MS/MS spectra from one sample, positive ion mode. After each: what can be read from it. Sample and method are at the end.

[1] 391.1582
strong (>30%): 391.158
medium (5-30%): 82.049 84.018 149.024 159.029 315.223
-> No annotation. Retention time: 0.6 min.

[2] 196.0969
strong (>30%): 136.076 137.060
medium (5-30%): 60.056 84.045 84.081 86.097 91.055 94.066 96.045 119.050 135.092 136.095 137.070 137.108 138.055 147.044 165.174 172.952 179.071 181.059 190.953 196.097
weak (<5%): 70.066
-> Fragments: 137.060 C8H9O2+, 136.076 C8H10NO+. Best structure, with high confidence: Tyrosine methyl ester, COC(=O)C(N)Cc1ccc(O)cc1 (C10H13NO3, [M+H]+). Likely class: Carboxylic acids and derivatives. Estimated probability 0.91. Retention time: 0.6 min.
Possible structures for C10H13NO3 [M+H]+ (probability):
  Tyrosine methyl ester, COC(=O)C(N)Cc1ccc(O)cc1: 0.91
  something else: 0.09

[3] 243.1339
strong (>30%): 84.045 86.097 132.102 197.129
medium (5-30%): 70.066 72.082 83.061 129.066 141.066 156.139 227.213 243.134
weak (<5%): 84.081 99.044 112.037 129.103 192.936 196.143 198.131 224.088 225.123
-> Main product ions: 132.102 C6H14NO2+, 86.097 C5H12N+, 84.045 C4H6NO+. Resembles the [M+H]+ spectrum of Pyroglutamylvaline (CC(C)C(NC(=O)C1CCC(=O)N1)C(=O)O, m/z 229.1183); the precursor differs by +CH2. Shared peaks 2, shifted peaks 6. Likely C11H18N2O4, observed as [M+H]+. The formula is firmer than the structure. Retention time: 0.6 min.

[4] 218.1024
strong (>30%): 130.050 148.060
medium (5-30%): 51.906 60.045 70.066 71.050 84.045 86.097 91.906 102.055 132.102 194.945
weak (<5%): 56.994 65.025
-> Peaks explained: 148.060 C5H10NO4+, 130.050 C5H8NO3+, 102.055 C4H8NO2+, 84.045 C4H6NO+. C9H16NO5+; most likely C9H15NO5 as [M+H]+. No structure assigned. Likely class: Carboxylic acids and derivatives. Estimated probability 0.96. Retention time: 0.7 min.
Possible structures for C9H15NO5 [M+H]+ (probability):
  2-(butanoylamino)pentanedioic acid, CCCC(=O)NC(CCC(=O)O)C(=O)O: 0.42
  something else: 0.58

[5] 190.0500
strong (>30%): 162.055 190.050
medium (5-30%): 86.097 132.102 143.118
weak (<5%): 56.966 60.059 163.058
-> C10H8NO3+; most likely C10H7NO3 as [M+H]+. No structure assigned. Likely class: Quinolines and derivatives. Estimated probability 1.00. Retention time: 0.7 min.
Possible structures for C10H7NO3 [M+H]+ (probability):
  Kynurenic acid, O=C(O)c1cc(=O)c2ccccc2[nH]1: 0.30
  8-hydroxy-2-quinolinecarboxylic acid, O=C(O)c1ccc2cccc(O)c2n1: 0.09
  something else: 0.61

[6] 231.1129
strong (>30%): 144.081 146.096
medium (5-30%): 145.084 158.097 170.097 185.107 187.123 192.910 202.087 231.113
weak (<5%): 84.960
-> Fragment formulas: 185.107 C12H13N2+, 158.097 C11H12N+, 146.096 C10H12N+, 144.081 C10H10N+. C13H15N2O2+; most likely C13H14N2O2 as [M+H]+. No structure assigned. Estimated probability 0.96. Retention time: 1.7 min.

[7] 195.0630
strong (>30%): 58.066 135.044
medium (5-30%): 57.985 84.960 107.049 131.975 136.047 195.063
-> Unassigned. Retention time: 2.2 min.

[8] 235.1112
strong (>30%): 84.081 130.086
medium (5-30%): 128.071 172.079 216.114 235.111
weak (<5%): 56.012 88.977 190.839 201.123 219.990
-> Peaks explained: 172.079 C8H14NOS+, 130.086 C6H12NO2+, 128.071 C6H10NO2+, 84.081 C5H10N+. C9H19N2O3S+; most likely C9H18N2O3S as [M+H]+. No structure assigned. Likely class: Carboxylic acids and derivatives. Estimated probability 0.96. Retention time: 2.3 min.

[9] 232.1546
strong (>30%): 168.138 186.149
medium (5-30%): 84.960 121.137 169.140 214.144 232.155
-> Main product ions: 214.144 C11H20NO3+, 186.149 C10H20NO2+, 168.138 C10H18NO+. Ion formula C11H22NO4+; adduct and structure open. Likely class: Carboxylic acids and derivatives. Estimated probability 1.00. Retention time: 2.3 min.

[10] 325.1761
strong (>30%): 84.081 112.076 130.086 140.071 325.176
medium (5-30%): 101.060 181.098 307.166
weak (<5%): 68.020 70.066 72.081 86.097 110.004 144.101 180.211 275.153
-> Fragment formulas: 130.086 C6H12NO2+, 112.076 C6H10NO+. Best ion formula, uncertain: C16H25N2O5+. Estimated probability 0.63. Retention time: 2.4 min.

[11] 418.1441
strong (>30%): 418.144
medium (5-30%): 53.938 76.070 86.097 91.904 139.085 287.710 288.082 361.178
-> Not annotated. Retention time: 2.6 min.

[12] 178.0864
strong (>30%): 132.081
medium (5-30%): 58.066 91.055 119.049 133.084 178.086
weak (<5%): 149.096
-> Assigned ions: 132.081 C9H10N+, 119.049 C8H7O+, 91.055 C7H7+, 58.066 C3H8N+. C10H12NO2+; most likely C10H11NO2 as [M+H]+. No structure assigned. Estimated probability 0.95. Retention time: 2.6 min.
Possible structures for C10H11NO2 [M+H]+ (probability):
  1,2,3,4-Tetrahydroisoquinoline-3-carboxylic acid, O=C(O)C1Cc2ccccc2CN1: 0.12
  O=C(O)C1NCCc2ccccc21: 0.03
  something else: 0.85

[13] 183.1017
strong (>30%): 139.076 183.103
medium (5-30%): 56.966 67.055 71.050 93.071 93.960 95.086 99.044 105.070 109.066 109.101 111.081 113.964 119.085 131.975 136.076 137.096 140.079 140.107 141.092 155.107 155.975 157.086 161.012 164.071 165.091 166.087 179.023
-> Fragments: 165.091 C10H13O2+, 157.086 C8H13O3+, 139.076 C8H11O2+, 93.071 C7H9+. Ion formula C10H15O3+; adduct and structure open. Estimated probability 0.99. Retention time: 2.7 min.
Possible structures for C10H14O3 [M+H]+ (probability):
  3-[(3R,5R)-3,5-dimethyl-6-oxooxan-2-ylidene]propanal, CC1CC(C)C(=CCC=O)OC1=O: 0.04
  2-hydroxy-4-methyl-2,3,4,6,7,8-hexahydrochromen-5-one, CC1CC(O)OC2=C1C(=O)CCC2: 0.04
  4-deoxy-8R-hydroxyphomapyrone C, Cc1ccc(C(C)C(C)O)oc1=O: 0.03
  something else: 0.89

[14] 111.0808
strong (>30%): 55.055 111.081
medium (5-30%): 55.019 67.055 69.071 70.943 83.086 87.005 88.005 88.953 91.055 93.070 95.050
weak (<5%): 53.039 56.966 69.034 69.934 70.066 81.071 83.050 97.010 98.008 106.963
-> Fragments: 83.086 C6H11+, 69.071 C5H9+, 55.055 C4H7+. Ion formula C7H11O+; adduct and structure open. Estimated probability 0.98. Retention time: 2.7 min.

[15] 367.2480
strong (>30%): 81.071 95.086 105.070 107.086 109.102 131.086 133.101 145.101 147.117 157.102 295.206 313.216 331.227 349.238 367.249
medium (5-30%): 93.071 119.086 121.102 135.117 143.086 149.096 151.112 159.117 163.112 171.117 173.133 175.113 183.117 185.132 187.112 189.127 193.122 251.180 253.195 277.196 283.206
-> Assigned ions: 331.227 C21H31O3+, 313.216 C21H29O2+, 295.206 C21H27O+, 107.086 C8H11+. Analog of Ciprostene (CCCCCC(O)C=CC1C(O)CC2(C)CC(=CCCCC(=O)O)CC12); mass difference +1.9793, +O -CH2. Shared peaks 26, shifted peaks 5. So [M+H]+ of C21H34O5. The formula is firmer than the structure. Retention time: 2.8 min.

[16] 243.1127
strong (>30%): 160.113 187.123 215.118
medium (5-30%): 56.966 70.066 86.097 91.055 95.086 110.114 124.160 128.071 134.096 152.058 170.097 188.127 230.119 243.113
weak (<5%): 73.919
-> Fragment formulas: 215.118 C13H15N2O+, 187.123 C12H15N2+. Ion formula C14H15N2O2+; adduct and structure open. Estimated probability 0.99. Retention time: 2.8 min.

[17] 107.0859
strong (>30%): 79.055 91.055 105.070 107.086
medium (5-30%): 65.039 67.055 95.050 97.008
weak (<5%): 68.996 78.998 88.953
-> Peaks explained: 91.055 C7H7+, 79.055 C6H7+, 67.055 C5H7+, 65.039 C5H5+. Ion formula C8H11+; adduct and structure open. Estimated probability 1.00. Retention time: 2.8 min.
Possible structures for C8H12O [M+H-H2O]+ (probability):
  2,5-dimethylcyclohexa-2,4-dien-1-ol, CC1=CC=C(C)C(O)C1: 0.07
  1,5-dimethylcyclohexa-2,4-dien-1-ol, CC1=CC=CC(C)(O)C1: 0.06
  1,4-dimethylcyclohexa-2,4-dien-1-ol, CC1=CCC(C)(O)C=C1: 0.05
  something else: 0.82

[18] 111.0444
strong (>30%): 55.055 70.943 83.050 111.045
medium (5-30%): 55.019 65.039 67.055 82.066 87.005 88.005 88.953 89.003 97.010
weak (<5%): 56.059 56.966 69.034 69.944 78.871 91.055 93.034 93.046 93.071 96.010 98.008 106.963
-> Fragments: 83.050 C5H7O+, 55.055 C4H7+. Ion formula C6H7O2+; adduct and structure open. Estimated probability 1.00. Retention time: 2.8 min.

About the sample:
Organism: Rattus norvegicus
MS platform: Q Exactive
Preparation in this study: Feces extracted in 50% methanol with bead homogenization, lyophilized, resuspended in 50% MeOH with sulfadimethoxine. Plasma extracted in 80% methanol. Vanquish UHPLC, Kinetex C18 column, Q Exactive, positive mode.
This injection: material: feces; latitude and longitude as deposited: 42.06 N, 87.67 W; extract: methanol-water methanol-water (1:1); treatment: prebiotic diet (GOS and polydextrose); strain: Sprague Dawley; sleep: ad libitum; method: C18 reverse phase, positive mode, Q Exactive; time: time point 4
Study: ONR Primary - Stool and Plasma
